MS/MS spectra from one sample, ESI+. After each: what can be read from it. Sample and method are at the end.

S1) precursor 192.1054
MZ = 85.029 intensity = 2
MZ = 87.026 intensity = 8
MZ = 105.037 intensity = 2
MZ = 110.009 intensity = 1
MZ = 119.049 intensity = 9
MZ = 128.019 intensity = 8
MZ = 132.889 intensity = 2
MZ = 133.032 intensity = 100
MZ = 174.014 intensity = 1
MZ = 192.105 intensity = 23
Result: The ion is C8H18NO2S+. tR 22 s.
Structure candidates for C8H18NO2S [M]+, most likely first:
- 0.30 [(1S)-1-carboxy-3-methylsulfanylpropyl]-trimethylazanium, CSCCC(C(=O)O)[N+](C)(C)C
- 0.70 not listed
Annotated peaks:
- m/z 192.105 C8H18NO2S+ precursor
- m/z 133.032 C5H9O2S+
- m/z 87.026 C4H7S+

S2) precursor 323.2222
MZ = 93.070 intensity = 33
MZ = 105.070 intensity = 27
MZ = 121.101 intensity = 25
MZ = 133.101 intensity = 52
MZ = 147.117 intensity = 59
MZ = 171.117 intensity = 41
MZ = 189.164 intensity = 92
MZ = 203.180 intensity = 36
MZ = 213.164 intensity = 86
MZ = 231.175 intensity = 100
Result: The ion is C19H31O4+. tR 250 s.
Annotated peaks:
- m/z 231.175 C16H23O+
- m/z 213.164 C16H21+
- m/z 203.180 C15H23+
- m/z 189.164 C14H21+
- m/z 171.117 C13H15+
- m/z 147.117 C11H15+
- m/z 133.101 C10H13+
- m/z 121.101 C9H13+
- m/z 105.070 C8H9+
- m/z 93.070 C7H9+

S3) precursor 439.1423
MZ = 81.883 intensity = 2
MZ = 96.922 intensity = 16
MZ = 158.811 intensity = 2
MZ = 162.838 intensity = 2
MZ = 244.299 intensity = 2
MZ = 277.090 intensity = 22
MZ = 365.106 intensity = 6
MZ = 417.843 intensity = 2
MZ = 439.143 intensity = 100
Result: Ion C15H28NaO13+, likely [M+Na]+ of C15H28O13; structure open. tR 22 s.
Annotated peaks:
- m/z 439.143 C15H28NaO13+ precursor
- m/z 365.106 C12H22NaO11+
- m/z 277.090 C9H18NaO8+

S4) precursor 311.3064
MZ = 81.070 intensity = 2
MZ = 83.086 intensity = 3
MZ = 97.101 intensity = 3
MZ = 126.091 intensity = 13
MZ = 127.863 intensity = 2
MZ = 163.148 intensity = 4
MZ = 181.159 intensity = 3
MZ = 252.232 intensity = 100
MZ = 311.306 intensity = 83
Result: The ion is C19H39N2O+. tR 228 s.
Annotated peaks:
- m/z 311.306 C19H39N2O+ precursor
- m/z 252.232 C16H30NO+
- m/z 163.148 C12H19+
- m/z 126.091 C7H12NO+

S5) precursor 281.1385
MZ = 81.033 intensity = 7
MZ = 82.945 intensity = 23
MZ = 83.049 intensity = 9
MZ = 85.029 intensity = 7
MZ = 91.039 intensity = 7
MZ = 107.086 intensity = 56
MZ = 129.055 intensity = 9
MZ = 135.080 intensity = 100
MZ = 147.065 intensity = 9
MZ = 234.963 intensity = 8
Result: The ion is C15H21O5+. tR 267 s.
Structure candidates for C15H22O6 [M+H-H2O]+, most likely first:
- 0.10 Cc1ccc(C2OC(CO)C(O)C(C(O)CO)O2)cc1C
- 0.05 Cc1ccc(C2OCC(O)C(C(O)C(O)CO)O2)cc1C
- 0.85 not listed
Annotated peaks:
- m/z 147.065 C6H11O4+
- m/z 135.080 C9H11O+
- m/z 129.055 C6H9O3+
- m/z 107.086 C8H11+
- m/z 91.039 C3H7O3+
- m/z 85.029 C4H5O2+
- m/z 83.049 C5H7O+
- m/z 81.033 C5H5O+

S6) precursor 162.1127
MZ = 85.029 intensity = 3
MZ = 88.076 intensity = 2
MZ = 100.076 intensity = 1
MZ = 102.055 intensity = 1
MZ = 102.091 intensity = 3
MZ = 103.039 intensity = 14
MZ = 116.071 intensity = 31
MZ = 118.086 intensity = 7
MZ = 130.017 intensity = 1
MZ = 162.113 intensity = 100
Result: The ion is C7H16NO3+. tR 20 s.
Annotated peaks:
- m/z 162.113 C7H16NO3+ precursor
- m/z 118.086 C5H12NO2+
- m/z 116.071 C5H10NO2+
- m/z 103.039 C4H7O3+
- m/z 102.091 C5H12NO+
- m/z 88.076 C4H10NO+
- m/z 85.029 C4H5O2+

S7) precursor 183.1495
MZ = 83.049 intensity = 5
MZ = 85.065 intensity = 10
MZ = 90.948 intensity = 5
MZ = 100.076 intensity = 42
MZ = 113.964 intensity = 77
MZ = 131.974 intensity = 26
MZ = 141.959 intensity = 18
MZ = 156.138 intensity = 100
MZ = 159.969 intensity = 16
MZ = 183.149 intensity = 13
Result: Ion C10H19N2O+, likely [M+H]+ of C10H18N2O; structure open. tR 179 s.
Annotated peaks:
- m/z 183.149 C10H19N2O+ precursor
- m/z 156.138 C9H18NO+
- m/z 100.076 C5H10NO+
- m/z 85.065 C5H9O+
- m/z 83.049 C5H7O+

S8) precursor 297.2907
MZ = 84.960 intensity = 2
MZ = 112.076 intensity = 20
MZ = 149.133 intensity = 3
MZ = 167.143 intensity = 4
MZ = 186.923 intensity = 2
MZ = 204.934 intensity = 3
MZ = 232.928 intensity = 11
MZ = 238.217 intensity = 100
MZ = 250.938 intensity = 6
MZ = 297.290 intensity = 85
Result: The ion is C18H37N2O+. tR 215 s.
Annotated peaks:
- m/z 297.290 C18H37N2O+ precursor
- m/z 238.217 C15H28NO+
- m/z 112.076 C6H10NO+

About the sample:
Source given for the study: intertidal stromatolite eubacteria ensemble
Instrument: Q Exactive
Preparation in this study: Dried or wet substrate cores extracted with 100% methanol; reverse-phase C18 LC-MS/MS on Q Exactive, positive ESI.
Core depth: bottom
Material: stromatolite substrate core
Extract: methanol (100%)
Setting: Middle of pool
Time: day 1
Method: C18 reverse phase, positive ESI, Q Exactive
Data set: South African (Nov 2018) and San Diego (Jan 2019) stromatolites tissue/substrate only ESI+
